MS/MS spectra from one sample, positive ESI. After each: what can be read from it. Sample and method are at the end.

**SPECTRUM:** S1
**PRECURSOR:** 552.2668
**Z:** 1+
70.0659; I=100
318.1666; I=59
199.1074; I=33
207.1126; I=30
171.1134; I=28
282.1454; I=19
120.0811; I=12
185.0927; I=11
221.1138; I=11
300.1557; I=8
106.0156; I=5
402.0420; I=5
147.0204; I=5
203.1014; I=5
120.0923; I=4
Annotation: C25H38N5O9+; most likely C25H37N5O9 as [M+H]+. No structure assigned. (p = 0.98). RT 136 s.
Ranked candidates for C25H37N5O9 [M+H]+: CC(O)C(NC(=O)C(NC(=O)C1CCCN1C(=O)C(Cc1ccccc1)NC(=O)C(N)CO)C(C)O)C(=O)O (in silico): 20%; other: 80%

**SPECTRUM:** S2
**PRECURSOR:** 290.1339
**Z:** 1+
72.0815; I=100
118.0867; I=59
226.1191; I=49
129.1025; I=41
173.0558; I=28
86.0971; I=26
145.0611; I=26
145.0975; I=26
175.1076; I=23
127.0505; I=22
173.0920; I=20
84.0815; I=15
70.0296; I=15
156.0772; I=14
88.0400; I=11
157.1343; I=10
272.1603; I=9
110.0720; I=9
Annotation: C11H20N3O6+; most likely C11H19N3O6 as [M+H]+. No structure assigned. (p = 0.96). RT 25 s.
Ranked candidates for C11H19N3O6 [M+H]+: Asp-Gly-Val, CC(C)C(NC(=O)CNC(=O)C(N)CC(=O)O)C(=O)O: 14%; CC(C)C(NC(=O)CNC(=O)CC(N)C(=O)O)C(=O)O (in silico): 4%; other: 82%

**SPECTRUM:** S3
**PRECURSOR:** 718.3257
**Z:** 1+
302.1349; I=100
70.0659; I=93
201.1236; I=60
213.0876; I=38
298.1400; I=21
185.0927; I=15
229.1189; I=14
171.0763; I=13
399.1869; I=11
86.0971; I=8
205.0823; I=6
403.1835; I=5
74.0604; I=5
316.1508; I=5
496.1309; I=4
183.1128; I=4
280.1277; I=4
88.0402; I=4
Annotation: C29H48N7O14+; most likely C29H47N7O14 as [M+H]+. No structure assigned. (p = 0.99). RT 131 s.
Ranked candidates for C29H47N7O14 [M+H]+: CC(C)CC(NC(=O)C(N)CC(=O)O)C(=O)NC(CO)C(=O)NC(C(=O)N1CCCC1C(=O)NC(CC(=O)O)C(=O)NC(C)C(=O)O)C(C)O (in silico): 14%; other: 86%

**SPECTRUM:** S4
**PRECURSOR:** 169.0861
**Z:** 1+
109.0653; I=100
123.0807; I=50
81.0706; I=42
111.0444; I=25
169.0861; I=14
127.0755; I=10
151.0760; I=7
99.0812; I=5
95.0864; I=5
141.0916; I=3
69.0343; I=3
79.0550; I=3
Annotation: C9H13O3+; most likely C9H12O3 as [M+H]+. No structure assigned. (p = 0.83). RT 52 s.
Ranked candidates for C9H12O3 [M+H]+: 3-methyl-2-(3-oxobutyl)-2H-furan-5-one, CC(=O)CCC1OC(=O)C=C1C: 27%; 3,5-dimethyl-5-(2-oxopropyl)furan-2-one, CC(=O)CC1(C)C=C(C)C(=O)O1: 14%; CC(=O)CCC1=C(C)COC1=O (in silico): 5%; other: 54%

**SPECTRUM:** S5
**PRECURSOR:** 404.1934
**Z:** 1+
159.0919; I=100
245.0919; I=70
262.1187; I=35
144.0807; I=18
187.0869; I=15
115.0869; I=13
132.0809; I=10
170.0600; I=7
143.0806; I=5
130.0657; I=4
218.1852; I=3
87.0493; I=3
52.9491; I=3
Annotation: C19H26N5O5+; most likely C19H25N5O5 as [M+H]+. No structure assigned. Likely class: Polypeptides. (p = 0.99). RT 111 s.
Ranked candidates for C19H25N5O5 [M+H]+: CC(N)C(=O)NC(C)C(=O)NC(Cc1c[nH]c2ccccc12)C(=O)NCC(=O)O (in silico): 22%; other: 78%

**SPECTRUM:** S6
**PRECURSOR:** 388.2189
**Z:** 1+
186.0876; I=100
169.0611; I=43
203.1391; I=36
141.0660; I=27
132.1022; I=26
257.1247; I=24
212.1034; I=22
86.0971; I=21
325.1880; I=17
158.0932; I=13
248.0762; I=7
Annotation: C16H30N5O6+; most likely C16H29N5O6 as [M+H]+. No structure assigned. (p = 0.97). RT 51 s.

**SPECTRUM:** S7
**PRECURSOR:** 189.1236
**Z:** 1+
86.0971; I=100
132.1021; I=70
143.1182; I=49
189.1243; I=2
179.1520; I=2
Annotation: C8H17N2O3+; most likely C8H16N2O3 as [M+H]+. No structure assigned. Likely class: Carboxylic acids and derivatives. (p = 0.98). RT 33 s.
Ranked candidates for C8H16N2O3 [M+H]+: Gly-Ile, CCC(C)C(NC(=O)CN)C(=O)O: 16%; Gly-Leu, CC(C)CC(NC(=O)CN)C(=O)O: 12%; other: 72%

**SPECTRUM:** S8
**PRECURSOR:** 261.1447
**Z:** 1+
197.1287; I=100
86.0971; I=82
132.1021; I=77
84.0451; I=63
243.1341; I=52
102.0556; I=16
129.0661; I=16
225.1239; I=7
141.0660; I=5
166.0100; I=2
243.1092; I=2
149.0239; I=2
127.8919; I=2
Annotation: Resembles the [M+H]+ spectrum of PyroglutamylIsoleucine (CCC(C)C(NC(=O)C1CCC(=O)N1)C(=O)O, m/z 243.1339); the precursor differs by +H2O. Ion formula C11H21N2O5+. The formula is firmer than the structure. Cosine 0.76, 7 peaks. RT 34 s.

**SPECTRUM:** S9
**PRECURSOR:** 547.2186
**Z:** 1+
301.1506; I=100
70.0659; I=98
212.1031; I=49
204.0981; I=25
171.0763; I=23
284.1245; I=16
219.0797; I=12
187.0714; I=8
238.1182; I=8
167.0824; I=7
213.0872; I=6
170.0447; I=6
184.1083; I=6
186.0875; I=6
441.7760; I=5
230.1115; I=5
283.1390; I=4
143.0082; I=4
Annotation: C21H35N6O9S+; most likely C21H34N6O9S as [M+H]+. No structure assigned. (p = 0.91). RT 55 s.
Ranked candidates for C21H34N6O9S [M+H]+: CSCCC(NC(=O)C(N)CC(=O)O)C(=O)N1CCCC1C(=O)NC(CC(N)=O)C(=O)NC(C)C(=O)O (in silico): 14%; CSCCC(N)C(=O)NC(CC(=O)O)C(=O)N1CCCC1C(=O)NC(CC(N)=O)C(=O)NC(C)C(=O)O (in silico): 3%; other: 83%

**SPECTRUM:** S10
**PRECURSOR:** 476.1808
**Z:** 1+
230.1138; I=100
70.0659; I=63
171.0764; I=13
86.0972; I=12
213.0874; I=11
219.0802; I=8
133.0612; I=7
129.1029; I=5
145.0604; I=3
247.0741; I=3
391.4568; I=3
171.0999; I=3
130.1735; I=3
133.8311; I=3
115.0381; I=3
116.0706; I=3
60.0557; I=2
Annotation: C18H30N5O8S+; most likely C18H29N5O8S as [M+H]+. No structure assigned. (p = 0.98). RT 30 s.
Ranked candidates for C18H29N5O8S [M+H]+: CSCCC(NC(=O)C(N)CC(=O)O)C(=O)N1CCCC1C(=O)NC(CC(N)=O)C(=O)O (in silico): 22%; other: 78%

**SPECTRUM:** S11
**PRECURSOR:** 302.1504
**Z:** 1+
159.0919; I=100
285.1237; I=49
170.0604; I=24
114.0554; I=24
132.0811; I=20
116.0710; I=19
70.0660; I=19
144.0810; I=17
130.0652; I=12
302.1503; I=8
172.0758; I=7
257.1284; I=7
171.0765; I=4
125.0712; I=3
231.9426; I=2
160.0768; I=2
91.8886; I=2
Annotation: Level 3: C16H19N3O3 | [M+H]+ | trp-pro or isomer | NC(Cc1c[nH]c2ccccc12)C(=O)N1CCCC1C(=O)O. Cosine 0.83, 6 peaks. RT 146 s.

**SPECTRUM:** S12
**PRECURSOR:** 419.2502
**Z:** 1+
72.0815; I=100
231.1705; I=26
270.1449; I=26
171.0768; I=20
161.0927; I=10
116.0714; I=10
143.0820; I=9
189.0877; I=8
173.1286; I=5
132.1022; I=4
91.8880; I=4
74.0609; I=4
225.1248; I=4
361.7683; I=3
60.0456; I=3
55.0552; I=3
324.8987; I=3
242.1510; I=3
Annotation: C18H35N4O7+; most likely C18H34N4O7 as [M+H]+. No structure assigned. (p = 0.97). RT 129 s.
Ranked candidates for C18H34N4O7 [M+H]+: CC(C)CC(NC(=O)C(NC(=O)C(NC(=O)C(N)CO)C(C)O)C(C)C)C(=O)O: 22%; CCC(C)C(NC(=O)C(NC(=O)C(NC(=O)C(N)CO)C(C)O)C(C)C)C(=O)O (in silico): 3%; other: 75%

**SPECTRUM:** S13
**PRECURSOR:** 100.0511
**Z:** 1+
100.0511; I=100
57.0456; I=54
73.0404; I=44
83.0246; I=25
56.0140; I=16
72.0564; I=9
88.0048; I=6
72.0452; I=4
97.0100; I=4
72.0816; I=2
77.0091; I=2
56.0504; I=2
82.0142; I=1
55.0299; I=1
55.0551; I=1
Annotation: C3H6N3O+; most likely C3H5N3O as [M+H]+. No structure assigned. (p = 0.92). RT 60 s.

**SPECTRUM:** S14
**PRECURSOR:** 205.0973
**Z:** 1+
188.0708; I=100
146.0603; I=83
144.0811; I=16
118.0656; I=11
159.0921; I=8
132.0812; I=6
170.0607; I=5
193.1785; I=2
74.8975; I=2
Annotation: [M+H]+, C11H12N2O2, NC(Cc1c[nH]c2ccccc12)C(=O)O, Tryptophan [level 2] Ambiguous: O=C(O)CNCc1c[nH]c2ccccc12 fits too. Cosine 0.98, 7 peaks. RT 47 s.

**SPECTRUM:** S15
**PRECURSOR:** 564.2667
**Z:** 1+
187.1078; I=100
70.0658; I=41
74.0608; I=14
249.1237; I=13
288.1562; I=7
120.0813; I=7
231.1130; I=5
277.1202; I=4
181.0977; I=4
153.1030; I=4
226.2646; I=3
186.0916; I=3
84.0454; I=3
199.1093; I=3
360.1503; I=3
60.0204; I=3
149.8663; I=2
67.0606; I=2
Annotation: Composition C26H38N5O9+; not identified further. (p = 1.00). RT 130 s.

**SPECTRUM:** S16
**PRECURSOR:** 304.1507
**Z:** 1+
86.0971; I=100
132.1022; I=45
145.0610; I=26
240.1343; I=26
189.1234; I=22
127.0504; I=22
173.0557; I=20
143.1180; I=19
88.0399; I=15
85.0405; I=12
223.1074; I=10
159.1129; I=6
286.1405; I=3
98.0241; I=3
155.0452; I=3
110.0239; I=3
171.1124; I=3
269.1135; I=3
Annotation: C12H22N3O6+; most likely C12H21N3O6 as [M+H]+. No structure assigned. (p = 0.98). RT 43 s.
Ranked candidates for C12H21N3O6 [M+H]+: Asp-Gly-Leu, CC(C)CC(NC(=O)CNC(=O)C(N)CC(=O)O)C(=O)O: 16%; Asp-Gly-Ile, CCC(C)C(NC(=O)CNC(=O)C(N)CC(=O)O)C(=O)O: 9%; other: 75%

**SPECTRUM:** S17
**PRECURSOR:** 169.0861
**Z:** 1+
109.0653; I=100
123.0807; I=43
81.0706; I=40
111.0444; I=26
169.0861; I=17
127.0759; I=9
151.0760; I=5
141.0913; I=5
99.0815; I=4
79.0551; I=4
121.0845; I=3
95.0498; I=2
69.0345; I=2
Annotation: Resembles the [M+H-H2O]+ spectrum of Vanylglycol (COc1cc(C(O)CO)ccc1O, m/z 167.0703); the precursor differs by +H2. That gives C9H13O3+. The link is tentative. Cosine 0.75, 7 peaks. RT 26 s.

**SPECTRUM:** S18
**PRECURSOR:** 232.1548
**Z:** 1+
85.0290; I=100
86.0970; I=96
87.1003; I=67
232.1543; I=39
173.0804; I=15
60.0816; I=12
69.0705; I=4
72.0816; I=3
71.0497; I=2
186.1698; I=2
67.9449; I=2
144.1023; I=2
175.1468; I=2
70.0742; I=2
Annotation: Fragments are those of a acylcarnitine. Mass fits CAR 4:0, C11H21NO4, as [M+H]+. The spectrum gives chain length, not branching or attachment site. RT 36 s.

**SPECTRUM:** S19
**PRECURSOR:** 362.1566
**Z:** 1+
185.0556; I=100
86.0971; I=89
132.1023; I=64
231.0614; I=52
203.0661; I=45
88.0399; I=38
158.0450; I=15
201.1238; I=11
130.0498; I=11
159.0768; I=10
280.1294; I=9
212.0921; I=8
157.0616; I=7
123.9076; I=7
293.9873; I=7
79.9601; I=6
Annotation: C14H24N3O8+; most likely C14H23N3O8 as [M+H]+. No structure assigned. (p = 0.99). RT 40 s.
Ranked candidates for C14H23N3O8 [M+H]+: Asp-Asp-Leu, CC(C)CC(NC(=O)C(CC(=O)O)NC(=O)C(N)CC(=O)O)C(=O)O: 14%; Asp-Asp-Ile, CCC(C)C(NC(=O)C(CC(=O)O)NC(=O)C(N)CC(=O)O)C(=O)O: 13%; other: 73%

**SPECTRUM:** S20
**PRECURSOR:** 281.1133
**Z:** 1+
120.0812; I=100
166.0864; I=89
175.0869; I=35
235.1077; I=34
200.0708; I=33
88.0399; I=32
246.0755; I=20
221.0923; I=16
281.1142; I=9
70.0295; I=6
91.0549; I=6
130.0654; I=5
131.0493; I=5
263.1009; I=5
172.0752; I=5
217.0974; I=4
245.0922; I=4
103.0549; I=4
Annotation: Putatively Asp-Phe (C13H16N2O5, [M+H]+): NC(CC(=O)O)C(=O)NC(Cc1ccccc1)C(=O)O. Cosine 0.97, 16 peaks. RT 52 s.

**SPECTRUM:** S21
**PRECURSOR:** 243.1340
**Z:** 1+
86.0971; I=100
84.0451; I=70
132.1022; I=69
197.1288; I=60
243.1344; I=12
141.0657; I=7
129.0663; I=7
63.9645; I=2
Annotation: C11H19N2O4+; most likely C11H18N2O4 as [M+H]+. No structure assigned. (p = 0.82). RT 132 s.
Ranked candidates for C11H18N2O4 [M+H]+: 3-(5-butan-2-yl-3,6-dioxopiperazin-2-yl)propanoic acid, CCC(C)C1NC(=O)C(CCC(=O)O)NC1=O: 4%; PyroglutamylIsoleucine, CCC(C)C(NC(=O)C1CCC(=O)N1)C(=O)O: 4%; Pyroglutamylleucine, CC(C)CC(NC(=O)C1CCC(=O)N1)C(=O)O: 4%; other: 88%

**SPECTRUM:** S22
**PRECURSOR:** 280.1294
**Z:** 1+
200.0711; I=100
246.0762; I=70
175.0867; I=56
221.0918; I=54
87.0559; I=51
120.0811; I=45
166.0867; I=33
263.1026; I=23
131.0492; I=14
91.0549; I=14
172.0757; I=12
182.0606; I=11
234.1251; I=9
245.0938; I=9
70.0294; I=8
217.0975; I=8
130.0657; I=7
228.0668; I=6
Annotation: C13H17N3O4, seen as [M+H]+. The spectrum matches asparaginyl-phenylalanine, NC(=O)CC(N)C(=O)NC(Cc1ccccc1)C(=O)O (MSI level 2). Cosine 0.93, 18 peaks. RT 43 s.

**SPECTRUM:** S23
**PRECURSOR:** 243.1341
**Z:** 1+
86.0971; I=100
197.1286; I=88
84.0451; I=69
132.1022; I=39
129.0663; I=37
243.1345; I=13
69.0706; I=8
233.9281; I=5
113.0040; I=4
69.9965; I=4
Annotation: Composition C11H19N2O4+; not identified further. Likely class: Carboxylic acids and derivatives. (p = 1.00). RT 32 s.

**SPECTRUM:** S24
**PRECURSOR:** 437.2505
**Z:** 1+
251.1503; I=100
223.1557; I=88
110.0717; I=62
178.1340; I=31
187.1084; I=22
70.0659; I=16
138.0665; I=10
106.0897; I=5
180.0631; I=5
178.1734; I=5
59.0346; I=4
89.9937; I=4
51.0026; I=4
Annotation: C20H33N6O5+; most likely C20H32N6O5 as [M+H]+. No structure assigned. Likely class: Polypeptides. (p = 0.96). RT 32 s.
Ranked candidates for C20H32N6O5 [M+H]+: CCC(C)C(NC(=O)C(N)Cc1cnc[nH]1)C(=O)N1CCCC1C(=O)NC(C)C(=O)O (in silico): 9%; CC(C)CC(NC(=O)C(N)Cc1cnc[nH]1)C(=O)N1CCCC1C(=O)NC(C)C(=O)O (in silico): 4%; other: 87%

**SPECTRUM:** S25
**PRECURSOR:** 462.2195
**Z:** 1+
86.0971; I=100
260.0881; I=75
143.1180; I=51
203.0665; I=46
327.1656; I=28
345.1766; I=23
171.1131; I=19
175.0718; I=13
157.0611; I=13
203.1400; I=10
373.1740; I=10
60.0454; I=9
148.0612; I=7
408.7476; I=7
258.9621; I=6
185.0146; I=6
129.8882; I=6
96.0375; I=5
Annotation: C18H32N5O9+; most likely C18H31N5O9 as [M+H]+. No structure assigned. (p = 0.98). RT 41 s.

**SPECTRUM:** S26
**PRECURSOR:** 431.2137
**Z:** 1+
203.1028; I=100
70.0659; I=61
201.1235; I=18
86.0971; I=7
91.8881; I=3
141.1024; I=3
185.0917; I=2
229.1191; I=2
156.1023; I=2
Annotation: C18H31N4O8+; most likely C18H30N4O8 as [M+H]+. No structure assigned. Likely class: Polypeptides. (p = 1.00). RT 55 s.
Ranked candidates for C18H30N4O8 [M+H]+: CCC(C)C(NC(=O)C(N)CC(=O)O)C(=O)N1CCCC1C(=O)NC(CO)C(=O)O (in silico): 11%; CC(C)CC(NC(=O)C(N)CC(=O)O)C(=O)N1CCCC1C(=O)NC(CO)C(=O)O (in silico): 6%; other: 83%

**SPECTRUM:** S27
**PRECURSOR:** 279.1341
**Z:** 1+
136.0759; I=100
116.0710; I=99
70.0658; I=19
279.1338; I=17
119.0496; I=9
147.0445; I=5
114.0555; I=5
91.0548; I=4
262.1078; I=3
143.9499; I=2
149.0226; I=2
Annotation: Neutral formula C14H18N2O4 ([M+H]+); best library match tyrosyl-proline, SMILES NC(Cc1ccc(O)cc1)C(=O)N1CCCC1C(=O)O. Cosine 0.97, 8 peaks. RT 32 s.

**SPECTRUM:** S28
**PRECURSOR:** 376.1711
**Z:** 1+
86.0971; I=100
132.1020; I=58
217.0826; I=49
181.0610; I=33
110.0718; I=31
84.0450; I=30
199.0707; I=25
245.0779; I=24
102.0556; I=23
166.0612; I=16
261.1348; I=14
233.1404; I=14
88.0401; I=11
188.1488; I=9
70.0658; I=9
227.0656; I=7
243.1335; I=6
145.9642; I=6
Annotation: C15H26N3O8+; most likely C15H25N3O8 as [M+H]+. No structure assigned. (p = 0.95). RT 46 s.
Ranked candidates for C15H25N3O8 [M+H]+: Asp-Glu-Leu, CC(C)CC(NC(=O)C(CCC(=O)O)NC(=O)C(N)CC(=O)O)C(=O)O: 10%; Asp-Glu-Ile, CCC(C)C(NC(=O)C(CCC(=O)O)NC(=O)C(N)CC(=O)O)C(=O)O: 7%; Glu-Asp-Ile, CCC(C)C(NC(=O)C(CC(=O)O)NC(=O)C(N)CCC(=O)O)C(=O)O: 4%; other: 79%

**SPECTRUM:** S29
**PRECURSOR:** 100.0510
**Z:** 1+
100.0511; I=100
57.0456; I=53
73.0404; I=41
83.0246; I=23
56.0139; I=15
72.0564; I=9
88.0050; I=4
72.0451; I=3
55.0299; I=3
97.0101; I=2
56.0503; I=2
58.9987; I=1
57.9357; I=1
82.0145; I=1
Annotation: C3H6N3O+; most likely C3H5N3O as [M+H]+. No structure assigned. (p = 0.92). RT 111 s.

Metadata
Species: Homo sapiens
Instrument: Q Exactive
Study design: Human fecal samples collected from participants at several sites over a series of study days, analysed by untargeted LC-MS/MS. This follow-up extends an earlier dataset; the design appears to be a time series per participant, with blanks, standards and wash runs for quality control.
Preparation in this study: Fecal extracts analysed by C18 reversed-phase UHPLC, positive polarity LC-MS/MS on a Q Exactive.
Time: day 05
Method: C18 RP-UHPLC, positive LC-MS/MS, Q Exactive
Material: feces
Project: SEED - Hyperbaric Follow-Up Nov 2020
MassIVE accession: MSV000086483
